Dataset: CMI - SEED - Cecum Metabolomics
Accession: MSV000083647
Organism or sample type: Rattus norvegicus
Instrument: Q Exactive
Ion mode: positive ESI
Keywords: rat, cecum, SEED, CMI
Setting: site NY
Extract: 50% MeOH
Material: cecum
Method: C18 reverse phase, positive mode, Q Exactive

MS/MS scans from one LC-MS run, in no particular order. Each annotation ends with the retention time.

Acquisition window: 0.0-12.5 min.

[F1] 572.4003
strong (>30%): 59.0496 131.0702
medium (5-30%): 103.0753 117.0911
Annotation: Likely formula C27H54O11 ([M+NH4]+, ion C27H58NO11+). Confidence 0.99. Elutes at 4.94 min.
Peak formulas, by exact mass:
- 59.0496: C3H7O+
- 103.0753: C5H11O2+
- 117.0911: C6H13O2+
- 131.0702: C6H11O3+
Candidates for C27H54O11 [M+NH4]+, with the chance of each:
- CC(O)COC(C)COC(C)COC(C)COC(C)COC(C)COC(C)COC(C)COC(C)C(=O)O (in silico) (10%)
- CC(O)COC(C)COC(C)COC(C)C(=O)OC(C)COC(C)COC(C)COC(C)COC(C)CO (8%)
- CC(O)COC(C)COC(C)COC(C)COC(C)COC(C)COC(C)COC(C)COCCC(=O)O (7%)
- none of these (75%)

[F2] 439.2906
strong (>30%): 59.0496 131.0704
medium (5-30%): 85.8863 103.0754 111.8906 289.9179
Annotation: Likely formula C21H42O9 ([M+H]+, ion C21H43O9+). Likely class: Organooxygen compounds. Confidence 0.98. Elutes at 4.26 min.
Peak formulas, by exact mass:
- 59.0496: C3H7O+
- 103.0754: C5H11O2+
- 131.0704: C6H11O3+
Candidates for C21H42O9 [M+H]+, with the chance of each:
- CC(O)COC(C)COC(C)COC(C)COC(C)COC(C)COC(C)C(=O)O (in silico) (17%)
- CC(O)COC(C)COC(C)COC(C)COC(C)COC(C)COCCC(=O)O (8%)
- none of these (75%)

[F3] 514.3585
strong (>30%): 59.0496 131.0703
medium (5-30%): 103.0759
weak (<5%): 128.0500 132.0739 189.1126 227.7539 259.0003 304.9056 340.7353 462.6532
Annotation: Likely formula C24H48O10 ([M+NH4]+, ion C24H52NO10+). Confidence 0.97. Elutes at 4.62 min.
Peak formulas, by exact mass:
- 59.0496: C3H7O+
- 103.0759: C5H11O2+
- 131.0703: C6H11O3+
- 189.1126: C9H17O4+
Candidates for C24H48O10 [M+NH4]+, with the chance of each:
- CC(O)COC(C)COC(C)COC(C)COC(C)COC(C)COC(C)COC(C)C(=O)O (in silico) (16%)
- CC(O)COC(C)COC(C)COC(C)C(=O)OC(C)COC(C)COC(C)COC(C)CO (8%)
- CC(O)COC(C)COC(C)COC(C)COC(C)COC(C)COC(C)COCCC(=O)O (4%)
- none of these (72%)

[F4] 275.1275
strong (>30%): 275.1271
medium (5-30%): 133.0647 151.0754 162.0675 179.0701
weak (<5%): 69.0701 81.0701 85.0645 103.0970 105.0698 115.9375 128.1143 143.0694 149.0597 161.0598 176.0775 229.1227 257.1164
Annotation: Ion formula C16H19O4+; adduct and structure open. Confidence 0.99. Elutes at 4.40 min.
Peak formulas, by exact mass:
- 69.0701: C5H9+
- 81.0701: C6H9+
- 85.0645: C5H9O+
- 105.0698: C8H9+
- 133.0647: C9H9O+
- 143.0694: C7H11O3+
- 149.0597: C9H9O2+
- 151.0754: C9H11O2+
- 161.0598: C10H9O2+
- 162.0675: C10H10O2+•
- 179.0701: C10H11O3+
- 229.1227: C15H17O2+
- 257.1164: C16H17O3+
- 275.1271: C16H19O4+ precursor

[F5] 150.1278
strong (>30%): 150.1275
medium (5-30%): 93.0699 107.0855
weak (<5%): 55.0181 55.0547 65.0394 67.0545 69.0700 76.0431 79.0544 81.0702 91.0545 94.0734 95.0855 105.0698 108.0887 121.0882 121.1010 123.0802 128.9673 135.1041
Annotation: Ion formula C10H16N+; adduct and structure open. Confidence 1.00. Elutes at 4.41 min.
Peak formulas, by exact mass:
- 55.0547: C4H7+
- 65.0394: C5H5+
- 67.0545: C5H7+
- 69.0700: C5H9+
- 79.0544: C6H7+
- 81.0702: C6H9+
- 91.0545: C7H7+
- 93.0699: C7H9+
- 95.0855: C7H11+
- 105.0698: C8H9+
- 107.0855: C8H11+
- 121.0882: C8H11N+•
- 121.1010: C9H13+
- 150.1275: C10H16N+ precursor

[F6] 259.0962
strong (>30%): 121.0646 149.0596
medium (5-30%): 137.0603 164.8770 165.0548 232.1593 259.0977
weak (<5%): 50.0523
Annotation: Ion formula C15H15O4+; adduct and structure open. Likely class: Stilbenes. Confidence 1.00. Elutes at 4.44 min.
Peak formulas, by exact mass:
- 121.0646: C8H9O+
- 137.0603: C8H9O2+
- 149.0596: C9H9O2+
- 165.0548: C9H9O3+
- 259.0977: C15H15O4+ precursor

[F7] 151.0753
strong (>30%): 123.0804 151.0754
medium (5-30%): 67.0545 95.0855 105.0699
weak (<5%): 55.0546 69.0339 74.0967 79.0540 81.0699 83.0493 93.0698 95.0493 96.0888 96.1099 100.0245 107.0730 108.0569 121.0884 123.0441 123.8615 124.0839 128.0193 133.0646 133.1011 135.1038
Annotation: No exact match. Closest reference: 4-Methylcatechol, Cc1ccc(O)c(O)c1 ([M+H]+ 125.0597), shifted by +26.0157 (+C2H2). Formula C9H10O2, [M+H]+. Likely change: C2H2 more (two carbons and a double bond). The link is tentative. Elutes at 4.25 min.
Peak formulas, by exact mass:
- 55.0546: C4H7+
- 67.0545: C5H7+
- 69.0339: C4H5O+
- 79.0540: C6H7+
- 81.0699: C6H9+
- 83.0493: C5H7O+
- 93.0698: C7H9+
- 95.0493: C6H7O+
- 95.0855: C7H11+
- 105.0699: C8H9+
- 123.0804: C8H11O+
- 133.0646: C9H9O+
- 151.0754: C9H11O2+ precursor

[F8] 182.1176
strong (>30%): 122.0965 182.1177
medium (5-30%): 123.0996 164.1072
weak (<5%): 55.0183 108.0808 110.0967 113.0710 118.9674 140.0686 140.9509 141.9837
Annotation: Ion formula C10H16NO2+; adduct and structure open. Confidence 1.00. Elutes at 4.08 min.
Peak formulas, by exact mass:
- 122.0965: C8H12N+
- 164.1072: C10H14NO+
- 182.1177: C10H16NO2+ precursor

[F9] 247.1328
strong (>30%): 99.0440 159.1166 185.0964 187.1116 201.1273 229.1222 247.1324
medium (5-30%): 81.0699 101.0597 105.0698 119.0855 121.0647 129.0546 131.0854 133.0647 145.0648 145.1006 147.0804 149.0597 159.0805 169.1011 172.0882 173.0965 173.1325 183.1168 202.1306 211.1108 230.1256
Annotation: Ion formula C15H19O3+; adduct and structure open. Confidence 1.00. Elutes at 3.96 min.
Peak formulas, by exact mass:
- 81.0699: C6H9+
- 99.0440: C5H7O2+
- 101.0597: C5H9O2+
- 105.0698: C8H9+
- 119.0855: C9H11+
- 121.0647: C8H9O+
- 129.0546: C6H9O3+
- 131.0854: C10H11+
- 133.0647: C9H9O+
- 145.0648: C10H9O+
- 145.1006: C11H13+
- 147.0804: C10H11O+
- 149.0597: C9H9O2+
- 159.0805: C11H11O+
- 159.1166: C12H15+
- 169.1011: C13H13+
- 172.0882: C12H12O+•
- 173.0965: C12H13O+
- 173.1325: C13H17+
- 183.1168: C14H15+
- 185.0964: C13H13O+
- 187.1116: C13H15O+
- 201.1273: C14H17O+
- 211.1108: C15H15O+
- 229.1222: C15H17O2+
- 247.1324: C15H19O3+ precursor

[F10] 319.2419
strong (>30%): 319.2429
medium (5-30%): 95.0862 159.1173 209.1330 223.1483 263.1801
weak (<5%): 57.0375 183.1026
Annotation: Ion formula probably C24H31+. Confidence 0.70. Elutes at 4.49 min.
Peak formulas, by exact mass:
- 95.0862: C7H11+
- 159.1173: C12H15+
- 209.1330: C16H17+
- 223.1483: C17H19+
- 263.1801: C20H23+
- 319.2429: C24H31+ precursor

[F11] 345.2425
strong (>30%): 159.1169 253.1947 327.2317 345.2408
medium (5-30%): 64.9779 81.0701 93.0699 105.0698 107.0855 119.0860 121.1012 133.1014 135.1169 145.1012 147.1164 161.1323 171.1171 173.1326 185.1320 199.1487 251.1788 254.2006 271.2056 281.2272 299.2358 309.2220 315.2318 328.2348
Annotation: Ion formula C22H33O3+; adduct and structure open. Confidence 1.00. Elutes at 4.00 min.
Peak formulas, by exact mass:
- 81.0701: C6H9+
- 93.0699: C7H9+
- 105.0698: C8H9+
- 107.0855: C8H11+
- 119.0860: C9H11+
- 121.1012: C9H13+
- 133.1014: C10H13+
- 135.1169: C10H15+
- 145.1012: C11H13+
- 147.1164: C11H15+
- 159.1169: C12H15+
- 161.1323: C12H17+
- 171.1171: C13H15+
- 173.1326: C13H17+
- 185.1320: C14H17+
- 199.1487: C15H19+
- 251.1788: C19H23+
- 253.1947: C19H25+
- 271.2056: C19H27O+
- 281.2272: C21H29+
- 299.2358: C21H31O+
- 309.2220: C22H29O+
- 315.2318: C21H31O2+
- 327.2317: C22H31O2+
- 345.2408: C22H33O3+ precursor
Candidates, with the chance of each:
- Dinorhyocholic acid, CC(C(=O)O)C1CCC2C3C(O)C(O)C4CC(O)CCC4(C)C3CCC12C as [M+H-2H2O]+ (17%)
- CC1C(=O)OC2CC3C4CCC5CC6OC6CC5(C)C4CCC3(C)C21 as [M+H]+ (9%)
- CC1C(=O)OC2CC3C4CCC5CC(O)C(O)CC5(C)C4CCC3(C)C21 as [M+H-H2O]+ (7%)
- CC(C(=O)O)C1CCC2C3CC(=O)C45CC4CCC5(C)C3CCC12C as [M+H]+ (4%)
- CC1C(=O)OC2CC3C4CCC5CC(=O)CCC5(C)C4CCC3(C)C21 as [M+H]+ (4%)
- none of these (59%)

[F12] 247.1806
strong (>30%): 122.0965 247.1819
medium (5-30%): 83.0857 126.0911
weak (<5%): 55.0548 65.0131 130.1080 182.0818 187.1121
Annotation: Ion formula C15H23N2O+; adduct and structure open. Confidence 0.98. Elutes at 4.09 min.
Peak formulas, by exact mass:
- 83.0857: C6H11+
- 122.0965: C8H12N+
- 126.0911: C7H12NO+
- 247.1819: C15H23N2O+ precursor

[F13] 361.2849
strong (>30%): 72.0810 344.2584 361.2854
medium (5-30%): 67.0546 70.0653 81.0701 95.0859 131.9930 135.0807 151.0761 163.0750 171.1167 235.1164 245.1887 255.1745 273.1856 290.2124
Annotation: Ion formula C22H37N2O2+; adduct and structure open. Confidence 0.99. Elutes at 4.60 min.
Peak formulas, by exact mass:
- 67.0546: C5H7+
- 70.0653: C4H8N+
- 72.0810: C4H10N+
- 81.0701: C6H9+
- 95.0859: C7H11+
- 135.0807: C9H11O+
- 151.0761: C9H11O2+
- 163.0750: C10H11O2+
- 171.1167: C13H15+
- 273.1856: C18H25O2+
- 290.2124: C18H28NO2+
- 344.2584: C22H34NO2+
- 361.2854: C22H37N2O2+ precursor

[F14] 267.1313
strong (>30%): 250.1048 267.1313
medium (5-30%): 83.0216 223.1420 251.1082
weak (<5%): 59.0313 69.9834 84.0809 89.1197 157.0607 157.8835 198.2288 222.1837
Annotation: Likely formula C11H20N2O4 ([M+Na]+, ion C11H20N2NaO4+). Confidence 0.98. Elutes at 4.20 min.
Peak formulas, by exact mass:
- 223.1420: C10H20N2NaO2+
- 250.1048: C11H17NNaO4+
- 267.1313: C11H20N2NaO4+ precursor
Candidates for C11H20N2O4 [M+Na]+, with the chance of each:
- 2-(carbamoylcarbamoyl)-2-ethyl-3-methylhexanoic acid, CCCC(C)C(CC)(C(=O)O)C(=O)NC(N)=O (25%)
- none of these (75%)

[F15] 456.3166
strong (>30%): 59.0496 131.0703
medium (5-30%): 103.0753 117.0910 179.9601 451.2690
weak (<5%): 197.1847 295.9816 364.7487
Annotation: Likely formula C21H42O9 ([M+NH4]+, ion C21H46NO9+). Confidence 0.98. Elutes at 4.25 min.
Peak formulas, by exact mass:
- 59.0496: C3H7O+
- 103.0753: C5H11O2+
- 117.0910: C6H13O2+
- 131.0703: C6H11O3+
Candidates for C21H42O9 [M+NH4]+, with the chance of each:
- CC(O)COC(C)COC(C)COC(C)COC(C)COC(C)COC(C)C(=O)O (in silico) (15%)
- CC(O)COC(C)COC(C)COC(C)COC(C)COC(C)COCCC(=O)O (5%)
- none of these (80%)

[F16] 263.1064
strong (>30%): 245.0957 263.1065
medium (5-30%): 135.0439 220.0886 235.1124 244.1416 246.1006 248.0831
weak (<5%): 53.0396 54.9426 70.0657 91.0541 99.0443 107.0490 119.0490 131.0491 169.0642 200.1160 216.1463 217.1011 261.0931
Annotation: Ion formula C18H15O2+; adduct and structure open. Confidence 1.00. Elutes at 4.24 min.
Peak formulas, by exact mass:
- 91.0541: C7H7+
- 107.0490: C7H7O+
- 119.0490: C8H7O+
- 131.0491: C9H7O+
- 135.0439: C8H7O2+
- 169.0642: C12H9O+
- 217.1011: C17H13+
- 220.0886: C16H12O+•
- 235.1124: C17H15O+
- 245.0957: C18H13O+
- 248.0831: C17H12O2+•
- 263.1065: C18H15O2+ precursor

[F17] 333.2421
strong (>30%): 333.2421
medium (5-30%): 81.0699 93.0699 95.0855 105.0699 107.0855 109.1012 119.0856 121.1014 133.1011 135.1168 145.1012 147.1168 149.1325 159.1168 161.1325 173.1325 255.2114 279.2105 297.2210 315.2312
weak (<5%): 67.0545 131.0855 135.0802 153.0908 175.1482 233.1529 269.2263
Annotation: Formula C21H32O3, ion [M+H]+. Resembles Alfaxalone (CC(=O)C1CCC2C3CCC4CC(O)CCC4(C)C3C(=O)CC12C) but not peak for peak; possibly an isomer. Elutes at 4.35 min.
Peak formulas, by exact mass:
- 67.0545: C5H7+
- 81.0699: C6H9+
- 93.0699: C7H9+
- 95.0855: C7H11+
- 105.0699: C8H9+
- 107.0855: C8H11+
- 109.1012: C8H13+
- 119.0856: C9H11+
- 121.1014: C9H13+
- 131.0855: C10H11+
- 133.1011: C10H13+
- 135.1168: C10H15+
- 145.1012: C11H13+
- 147.1168: C11H15+
- 149.1325: C11H17+
- 159.1168: C12H15+
- 173.1325: C13H17+
- 255.2114: C19H27+
- 279.2105: C21H27+
- 297.2210: C21H29O+
- 315.2312: C21H31O2+
- 333.2421: C21H33O3+ precursor

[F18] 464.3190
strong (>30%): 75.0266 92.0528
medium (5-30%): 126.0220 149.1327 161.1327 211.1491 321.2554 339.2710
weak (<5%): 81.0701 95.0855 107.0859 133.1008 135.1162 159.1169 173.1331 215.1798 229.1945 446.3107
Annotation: Ion formula probably C27H46NO3S+. Confidence 0.69. Elutes at 4.67 min.
Peak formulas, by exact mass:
- 75.0266: C3H7S+
- 92.0528: C3H10NS+
- 126.0220: C2H8NO3S+
- 149.1327: C11H17+
- 159.1169: C12H15+
- 161.1327: C12H17+
- 211.1491: C16H19+
- 229.1945: C17H25+
- 339.2710: C21H39OS+
- 446.3107: C27H44NO2S+
Candidates, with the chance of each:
- CSCCNC(=O)CCC(C)C1CCC2C3C(O)CC4CC(=O)CCC4(C)C3CCC12C as [M+H]+ (in silico) (11%)
- CSCCNC(=O)CCC(C)C1CCC2C3C(O)C(O)C4CC(O)CCC4(C)C3CCC12C as [M+H-H2O]+ (4%)
- none of these (85%)

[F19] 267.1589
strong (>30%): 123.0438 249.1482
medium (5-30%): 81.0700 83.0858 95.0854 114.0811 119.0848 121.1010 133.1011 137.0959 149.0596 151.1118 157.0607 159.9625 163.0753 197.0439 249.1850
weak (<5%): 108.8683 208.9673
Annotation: Ion formula C15H23O4+; adduct and structure open. Confidence 1.00. Elutes at 4.42 min.
Peak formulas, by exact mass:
- 81.0700: C6H9+
- 83.0858: C6H11+
- 95.0854: C7H11+
- 119.0848: C9H11+
- 121.1010: C9H13+
- 123.0438: C7H7O2+
- 133.1011: C10H13+
- 137.0959: C9H13O+
- 149.0596: C9H9O2+
- 151.1118: C10H15O+
- 163.0753: C10H11O2+
- 249.1482: C15H21O3+

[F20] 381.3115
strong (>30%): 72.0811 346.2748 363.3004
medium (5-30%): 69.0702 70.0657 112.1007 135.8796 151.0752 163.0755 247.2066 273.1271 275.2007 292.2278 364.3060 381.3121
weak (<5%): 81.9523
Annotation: Likely formula C22H40N2O3 ([M+H]+, ion C22H41N2O3+). Confidence 0.93. Elutes at 4.89 min.
Peak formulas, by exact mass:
- 69.0702: C5H9+
- 70.0657: C4H8N+
- 72.0811: C4H10N+
- 151.0752: C9H11O2+
- 163.0755: C10H11O2+
- 247.2066: C17H27O+
- 292.2278: C18H30NO2+
- 346.2748: C22H36NO2+
- 363.3004: C22H39N2O2+
- 381.3121: C22H41N2O3+ precursor
